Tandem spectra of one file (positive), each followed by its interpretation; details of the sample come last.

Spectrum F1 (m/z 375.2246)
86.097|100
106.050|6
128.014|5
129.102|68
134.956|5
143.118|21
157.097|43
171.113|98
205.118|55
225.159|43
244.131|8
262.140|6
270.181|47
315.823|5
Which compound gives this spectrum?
C16H31N4O6+; most likely C16H30N4O6 as [M+H]+. No structure assigned. Estimated probability 1.00. Retention 1.3 min.
Candidates for C16H30N4O6 [M+H]+, with the chance of each: CCC(C)C(N)C(=O)NCC(=O)NC(C(=O)NC(CO)C(=O)O)C(C)C (in silico) 0.06; CC(C)CC(N)C(=O)NCC(=O)NC(C(=O)NC(CO)C(=O)O)C(C)C (in silico) 0.05; other 0.89
Peaks: 86.097 = C5H12N+; 106.050 = C3H8NO3+; 129.102 = C6H13N2O+; 143.118 = C7H15N2O+; 157.097 = C7H13N2O2+; 171.113 = C8H15N2O2+; 205.118 = C8H17N2O4+; 225.159 = C12H21N2O2+; 262.140 = C10H20N3O5+; 270.181 = C13H24N3O3+

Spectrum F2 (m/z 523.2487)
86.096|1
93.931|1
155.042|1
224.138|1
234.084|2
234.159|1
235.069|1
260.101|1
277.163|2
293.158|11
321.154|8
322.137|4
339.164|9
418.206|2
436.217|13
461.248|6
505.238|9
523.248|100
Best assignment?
C21H36N6NaO8+; most likely C21H36N6O8 as [M+Na]+. No structure assigned. Likely class: Polypeptides. Estimated probability 0.99. Retention 0.7 min.
Peaks: 86.096 = C5H12N+; 224.138 = C9H19N3NaO2+; 234.084 = C9H13N3NaO3+; 260.101 = C11H15N3NaO3+; 293.158 = C12H22N4NaO3+; 339.164 = C13H24N4NaO5+; 418.206 = C18H29N5NaO5+; 436.217 = C18H31N5NaO6+ (loss of C3H5NO2); 461.248 = C20H34N6NaO5+ (loss of CH2O3); 505.238 = C21H34N6NaO7+ (loss of H2O); 523.248 = precursor

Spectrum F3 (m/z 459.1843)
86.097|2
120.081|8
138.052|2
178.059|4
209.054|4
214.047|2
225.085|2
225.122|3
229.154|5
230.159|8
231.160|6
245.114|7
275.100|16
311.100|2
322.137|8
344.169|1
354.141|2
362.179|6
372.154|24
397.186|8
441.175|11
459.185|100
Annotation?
C20H28N4NaO7+; most likely C20H28N4O7 as [M+Na]+. No structure assigned. Likely class: Polypeptides. Estimated probability 0.94. Retention 0.7 min.
Peaks: 86.097 = C5H12N+; 120.081 = C8H10N+; 138.052 = C5H9NNaO2+; 178.059 = C6H9N3NaO2+; 209.054 = C7H10N2NaO4+; 214.047 = C10H9NNaO3+; 225.085 = C8H14N2NaO4+; 229.154 = C11H21N2O3+; 245.114 = C10H17N2O5+; 275.100 = C12H16N2NaO4+; 322.137 = C13H21N3NaO5+; 354.141 = C17H21N3NaO4+; 362.179 = C14H26N4O7+•; 372.154 = C17H23N3NaO5+ (loss of C3H5NO2); 397.186 = C19H26N4NaO4+ (loss of CH2O3); 441.175 = C20H26N4NaO6+ (loss of H2O); 459.185 = precursor

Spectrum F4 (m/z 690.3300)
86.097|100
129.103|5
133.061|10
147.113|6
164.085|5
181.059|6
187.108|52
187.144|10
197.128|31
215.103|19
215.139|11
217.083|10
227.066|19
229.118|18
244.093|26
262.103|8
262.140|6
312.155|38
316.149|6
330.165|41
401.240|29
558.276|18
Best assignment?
C28H48N7O13+; most likely C28H47N7O13 as [M+H]+. No structure assigned. Estimated probability 0.96. Retention 1.2 min.
Peaks: 86.097 = C5H12N+; 129.103 = C6H13N2O+; 133.061 = C4H9N2O3+; 147.113 = C6H15N2O2+; 187.108 = C8H15N2O3+; 187.144 = C9H19N2O2+; 197.128 = C10H17N2O2+; 215.139 = C10H19N2O3+; 227.066 = C9H11N2O5+; 229.118 = C10H17N2O4+; 262.103 = C9H16N3O6+; 312.155 = C14H22N3O5+; 401.240 = C18H33N4O6+; 558.276 = C24H40N5O10+

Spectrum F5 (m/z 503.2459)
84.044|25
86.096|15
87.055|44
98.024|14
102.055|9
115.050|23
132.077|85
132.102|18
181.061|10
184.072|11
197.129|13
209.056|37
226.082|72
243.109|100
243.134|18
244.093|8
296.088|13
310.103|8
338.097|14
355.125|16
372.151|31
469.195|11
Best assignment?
C20H35N6O9+; most likely C20H34N6O9 as [M+H]+. No structure assigned. Estimated probability 0.99. Retention 1.3 min.
Candidates for C20H34N6O9 [M+H]+, with the chance of each: CC(C)CC(NC(=O)C(CCC(=O)O)NC(=O)C(CCC(N)=O)NC(=O)C(N)CC(N)=O)C(=O)O (in silico) 0.08; CCC(C)C(NC(=O)C(CCC(=O)O)NC(=O)C(CCC(N)=O)NC(=O)C(N)CC(N)=O)C(=O)O (in silico) 0.03; other 0.89
Peaks: 84.044 = C4H6NO+; 86.096 = C5H12N+; 87.055 = C3H7N2O+; 98.024 = C4H4NO2+; 102.055 = C4H8NO2+; 115.050 = C4H7N2O2+; 132.077 = C4H10N3O2+; 132.102 = C6H14NO2+; 181.061 = C8H9N2O3+; 184.072 = C7H10N3O3+; 197.129 = C10H17N2O2+; 209.056 = C9H9N2O4+; 226.082 = C9H12N3O4+; 243.109 = C9H15N4O4+; 243.134 = C11H19N2O4+; 244.093 = C9H14N3O5+; 296.088 = C12H14N3O6+; 310.103 = C13H16N3O6+; 355.125 = C14H19N4O7+; 372.151 = C14H22N5O7+

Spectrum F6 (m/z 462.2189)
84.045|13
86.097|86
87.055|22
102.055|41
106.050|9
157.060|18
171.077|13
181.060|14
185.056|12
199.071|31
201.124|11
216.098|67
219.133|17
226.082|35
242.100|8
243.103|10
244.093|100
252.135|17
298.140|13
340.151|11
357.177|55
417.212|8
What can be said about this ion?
C18H32N5O9+; most likely C18H31N5O9 as [M+H]+. No structure assigned. Estimated probability 0.99. Retention 0.6 min.
Peaks: 84.045 = C4H6NO+; 86.097 = C5H12N+; 87.055 = C3H7N2O+; 102.055 = C4H8NO2+; 106.050 = C3H8NO3+; 157.060 = C6H9N2O3+; 171.077 = C7H11N2O3+; 181.060 = C8H9N2O3+; 185.056 = C7H9N2O4+; 199.071 = C8H11N2O4+; 201.124 = C9H17N2O3+; 216.098 = C8H14N3O4+; 226.082 = C9H12N3O4+; 244.093 = C9H14N3O5+; 252.135 = C12H18N3O3+; 298.140 = C13H20N3O5+; 340.151 = C15H22N3O6+; 357.177 = C15H25N4O6+

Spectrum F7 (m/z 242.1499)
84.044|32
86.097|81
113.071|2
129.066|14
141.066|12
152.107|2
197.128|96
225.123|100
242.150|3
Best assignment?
Composition C11H20N3O3+; not identified further. Estimated probability 1.00. Retention 1.3 min.
Peaks: 84.044 = C4H6NO+; 86.097 = C5H12N+; 129.066 = C5H9N2O2+; 141.066 = C6H9N2O2+; 197.128 = C10H17N2O2+ (loss of CH3NO); 225.123 = C11H17N2O3+ (loss of NH3); 242.150 = precursor

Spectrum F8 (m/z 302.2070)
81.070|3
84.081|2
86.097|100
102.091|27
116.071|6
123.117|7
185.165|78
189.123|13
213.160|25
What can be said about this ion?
C14H28N3O4+; most likely C14H27N3O4 as [M+H]+. No structure assigned. Likely class: Polypeptides. Estimated probability 0.96. Retention 0.9 min.
Peaks: 86.097 = C5H12N+; 102.091 = C5H12NO+; 116.071 = C5H10NO2+; 123.117 = C9H15+; 185.165 = C10H21N2O+; 189.123 = C8H17N2O3+; 213.160 = C11H21N2O2+ (loss of C3H7NO2)

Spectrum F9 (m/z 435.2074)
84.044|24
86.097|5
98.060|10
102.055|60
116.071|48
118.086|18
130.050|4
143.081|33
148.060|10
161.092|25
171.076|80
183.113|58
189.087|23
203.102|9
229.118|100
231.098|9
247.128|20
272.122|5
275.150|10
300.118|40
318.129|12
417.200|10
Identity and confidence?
C17H31N4O9+; most likely C17H30N4O9 as [M+H]+. No structure assigned. Likely class: Polypeptides. Estimated probability 0.99. Retention 0.6 min.
Candidates for C17H30N4O9 [M+H]+, with the chance of each: CC(C)C(NC(=O)C(CCC(=O)O)NC(=O)C(NC(=O)C(N)CO)C(C)O)C(=O)O (in silico) 0.13; other 0.87
Peaks: 84.044 = C4H6NO+; 86.097 = C5H12N+; 98.060 = C5H8NO+; 102.055 = C4H8NO2+; 116.071 = C5H10NO2+; 118.086 = C5H12NO2+; 130.050 = C5H8NO3+; 143.081 = C6H11N2O2+; 148.060 = C5H10NO4+; 161.092 = C6H13N2O3+; 171.076 = C7H11N2O3+; 183.113 = C9H15N2O2+; 189.087 = C7H13N2O4+; 203.102 = C8H15N2O4+; 229.118 = C10H17N2O4+; 231.098 = C9H15N2O5+; 247.128 = C10H19N2O5+; 300.118 = C12H18N3O6+; 318.129 = C12H20N3O7+

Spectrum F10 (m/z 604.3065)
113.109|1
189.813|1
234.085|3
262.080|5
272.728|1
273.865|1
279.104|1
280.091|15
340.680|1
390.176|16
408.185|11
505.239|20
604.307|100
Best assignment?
C26H43N7NaO8+; most likely C26H43N7O8 as [M+Na]+. No structure assigned. Likely class: Polypeptides. Estimated probability 0.98. Retention 0.8 min.
Candidates for C26H43N7O8 [M+Na]+, with the chance of each: CC(C)C(NC(=O)C1CCCN1C(=O)C(CCCCN)NC(=O)C(CCC(N)=O)NC(=O)C1CCC(=O)N1)C(=O)O (in silico) 0.14; other 0.86
Peaks: 234.085 = C9H13N3NaO3+; 262.080 = C10H13N3NaO4+; 280.091 = C10H15N3NaO5+; 604.307 = precursor

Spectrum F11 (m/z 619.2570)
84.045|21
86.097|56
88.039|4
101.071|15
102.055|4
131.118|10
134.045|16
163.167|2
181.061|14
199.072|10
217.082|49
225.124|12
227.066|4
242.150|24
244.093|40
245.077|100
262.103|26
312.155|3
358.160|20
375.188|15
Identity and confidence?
C24H39N6O13+; most likely C24H38N6O13 as [M+H]+. No structure assigned. Likely class: Carboxylic acids and derivatives. Estimated probability 1.00. Retention 1.0 min.
Candidates for C24H38N6O13 [M+H]+, with the chance of each: CC(C)CC(NC(=O)C(CCC(=O)O)NC(=O)C(N)CC(=O)O)C(=O)NC(CCC(N)=O)C(=O)NC(CC(=O)O)C(=O)O (in silico) 0.16; other 0.84
Peaks: 84.045 = C4H6NO+; 86.097 = C5H12N+; 101.071 = C4H9N2O+; 131.118 = C6H15N2O+; 134.045 = C4H8NO4+; 181.061 = C8H9N2O3+; 199.072 = C8H11N2O4+; 217.082 = C8H13N2O5+; 225.124 = C11H17N2O3+; 227.066 = C9H11N2O5+; 242.150 = C11H20N3O3+; 244.093 = C9H14N3O5+; 245.077 = C9H13N2O6+; 262.103 = C9H16N3O6+; 358.160 = C15H24N3O7+; 375.188 = C15H27N4O7+

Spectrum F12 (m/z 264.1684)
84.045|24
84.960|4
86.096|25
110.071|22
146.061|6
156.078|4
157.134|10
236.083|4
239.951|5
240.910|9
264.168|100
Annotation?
Composition C12H23N3NaO2+; not identified further. Another ion of the same compound would help confirm this. Estimated probability 0.94. Retention 0.7 min.
Peaks: 84.045 = C4H6NO+; 86.096 = C5H12N+; 110.071 = C5H8N3+; 157.134 = C8H17N2O+; 264.168 = precursor

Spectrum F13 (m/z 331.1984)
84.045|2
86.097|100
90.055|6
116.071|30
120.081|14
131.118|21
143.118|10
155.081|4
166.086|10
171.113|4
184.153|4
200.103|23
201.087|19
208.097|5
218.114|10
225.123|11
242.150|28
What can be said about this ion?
C14H27N4O5+; most likely C14H26N4O5 as [M+H]+. No structure assigned. Estimated probability 0.97. Retention 0.6 min.
Candidates for C14H26N4O5 [M+H]+, with the chance of each: Leu-Gln-Ala, CC(C)CC(N)C(=O)NC(CCC(N)=O)C(=O)NC(C)C(=O)O 0.16; Ile-Gln-Ala, CCC(C)C(N)C(=O)NC(CCC(N)=O)C(=O)NC(C)C(=O)O 0.13; other 0.71
Peaks: 86.097 = C5H12N+; 90.055 = C3H8NO2+; 116.071 = C5H10NO2+; 120.081 = C8H10N+; 131.118 = C6H15N2O+; 143.118 = C7H15N2O+; 166.086 = C9H12NO2+; 200.103 = C8H14N3O3+; 201.087 = C8H13N2O4+; 208.097 = C11H14NO3+; 218.114 = C8H16N3O4+; 225.123 = C11H17N2O3+; 242.150 = C11H20N3O3+ (loss of C3H7NO2)

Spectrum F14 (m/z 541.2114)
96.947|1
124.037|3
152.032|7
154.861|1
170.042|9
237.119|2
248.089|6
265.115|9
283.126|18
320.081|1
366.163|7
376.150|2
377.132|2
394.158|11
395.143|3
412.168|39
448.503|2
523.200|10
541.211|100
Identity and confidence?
C21H34N4NaO11+; most likely C21H34N4O11 as [M+Na]+. No structure assigned. Estimated probability 0.98. Retention 0.9 min.
Peaks: 124.037 = C4H7NNaO2+; 152.032 = C5H7NNaO3+; 170.042 = C5H9NNaO4+; 237.119 = C7H17N4O5+; 248.089 = C11H15NNaO4+; 265.115 = C11H18N2NaO4+; 283.126 = C11H20N2NaO5+; 366.163 = C15H25N3NaO6+; 376.150 = C18H22N3O6+; 377.132 = C16H22N2NaO7+; 394.158 = C16H25N3NaO7+; 395.143 = C16H24N2NaO8+; 412.168 = C16H27N3NaO8+; 523.200 = C21H32N4NaO10+ (loss of H2O); 541.211 = precursor

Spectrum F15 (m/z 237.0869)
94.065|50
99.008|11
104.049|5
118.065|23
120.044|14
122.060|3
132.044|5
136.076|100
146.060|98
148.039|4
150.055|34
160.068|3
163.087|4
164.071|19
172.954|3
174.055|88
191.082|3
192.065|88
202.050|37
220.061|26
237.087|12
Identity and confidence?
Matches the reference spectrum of Formylkynurenine. Formula C11H12N2O4, ion [M+H]+, structure NC(CC(=O)c1ccccc1NC=O)C(=O)O. Retention 0.6 min.
Peaks: 94.065 = C6H8N+; 99.008 = C4H3O3+; 104.049 = C7H6N+; 118.065 = C8H8N+; 120.044 = C7H6NO+; 122.060 = C7H8NO+; 132.044 = C8H6NO+; 136.076 = C8H10NO+; 146.060 = C9H8NO+ (loss of C2H5NO3); 148.039 = C8H6NO2+ (loss of C3H7NO2); 150.055 = C8H8NO2+ (loss of C3H5NO2); 163.087 = C9H11N2O+ (loss of C2H2O3); 164.071 = C9H10NO2+ (loss of C2H3NO2); 174.055 = C10H8NO2+ (loss of CH5NO2); 191.082 = C10H11N2O2+ (loss of CH2O2); 192.065 = C10H10NO3+ (loss of CH3NO); 202.050 = C11H8NO3+ (loss of H2O + NH3); 220.061 = C11H10NO4+ (loss of NH3); 237.087 = precursor

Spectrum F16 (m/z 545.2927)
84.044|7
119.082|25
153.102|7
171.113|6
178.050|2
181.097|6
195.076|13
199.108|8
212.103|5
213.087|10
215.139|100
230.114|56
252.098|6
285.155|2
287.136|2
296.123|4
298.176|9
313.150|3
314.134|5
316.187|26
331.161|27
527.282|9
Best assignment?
C23H41N6O9+; most likely C23H40N6O9 as [M+H]+. No structure assigned. Likely class: Carboxylic acids and derivatives. Estimated probability 0.98. Retention 1.1 min.
Candidates for C23H40N6O9 [M+H]+, with the chance of each: CC(C)C(NC(=O)C1CCCN1C(=O)C(NC(=O)C(CCC(N)=O)NC(=O)C(N)C(C)O)C(C)O)C(=O)O (in silico) 0.22; other 0.78
Peaks: 84.044 = C4H6NO+; 119.082 = C4H11N2O2+; 153.102 = C8H13N2O+; 171.113 = C8H15N2O2+; 181.097 = C9H13N2O2+; 195.076 = C9H11N2O3+; 199.108 = C9H15N2O3+; 212.103 = C9H14N3O3+; 213.087 = C9H13N2O4+; 215.139 = C10H19N2O3+; 230.114 = C9H16N3O4+; 252.098 = C11H14N3O4+; 298.176 = C14H24N3O4+; 314.134 = C13H20N3O6+; 316.187 = C14H26N3O5+; 331.161 = C13H23N4O6+; 527.282 = C23H39N6O8+ (loss of H2O)

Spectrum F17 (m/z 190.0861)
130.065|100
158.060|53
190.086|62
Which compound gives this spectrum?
C11H12NO2+; most likely C11H11NO2 as [M+H]+. No structure assigned. Estimated probability 0.95. Retention 0.9 min.
Candidates for C11H11NO2 [M+H]+, with the chance of each: 5-(methoxymethyl)quinolin-8-ol, COCc1ccc(O)c2ncccc12 0.10; other 0.90
Peaks: 130.065 = C9H8N+ (loss of C2H4O2); 158.060 = C10H8NO+ (loss of CH4O); 190.086 = precursor

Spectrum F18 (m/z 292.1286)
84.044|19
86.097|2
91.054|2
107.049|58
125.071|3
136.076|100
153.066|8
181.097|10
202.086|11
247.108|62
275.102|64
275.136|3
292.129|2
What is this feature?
Composition C14H18N3O4+; not identified further. Likely class: Carboxylic acids and derivatives. Estimated probability 1.00. Retention 0.5 min.
Candidates for C14H17N3O4 [M+H]+, with the chance of each: NC(=O)CCC1NC(=O)C(Cc2ccc(O)cc2)NC1=O (in silico) 0.12; other 0.88
Peaks: 84.044 = C4H6NO+; 107.049 = C7H7O+; 136.076 = C8H10NO+; 153.066 = C7H9N2O2+; 181.097 = C9H13N2O2+; 202.086 = C12H12NO2+ (loss of C2H6N2O2); 247.108 = C13H15N2O3+ (loss of CH3NO); 275.102 = C14H15N2O4+ (loss of NH3); 292.129 = precursor

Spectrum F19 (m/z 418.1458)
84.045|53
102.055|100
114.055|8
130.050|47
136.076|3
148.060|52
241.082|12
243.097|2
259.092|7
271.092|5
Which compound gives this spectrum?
C16H24N3O10+; most likely C16H23N3O10 as [M+H]+. No structure assigned. Estimated probability 0.80. Retention 0.8 min.
Peaks: 84.045 = C4H6NO+; 102.055 = C4H8NO2+; 114.055 = C5H8NO2+; 130.050 = C5H8NO3+; 148.060 = C5H10NO4+; 241.082 = C10H13N2O5+; 259.092 = C10H15N2O6+; 271.092 = C11H15N2O6+

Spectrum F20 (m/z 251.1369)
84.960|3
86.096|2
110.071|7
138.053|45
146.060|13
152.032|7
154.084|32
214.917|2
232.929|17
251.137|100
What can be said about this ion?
Composition C11H20N2NaO3+; not identified further. Likely class: Carboxylic acids and derivatives. May be an in-source fragment. Estimated probability 0.99. Retention 1.1 min.
Peaks: 86.096 = C5H12N+; 138.053 = C5H9NNaO2+; 146.060 = C9H8NO+; 152.032 = C5H7NNaO3+ (loss of C6H13N); 154.084 = C6H13NNaO2+ (loss of C5H7NO); 251.137 = precursor

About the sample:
The study covers: Pseudomonas, Bacillus
MS platform: Q Exactive
Time: 24 hours
Medium: LB
Strain: 3610
Dataset: Pseud Bac timecourse
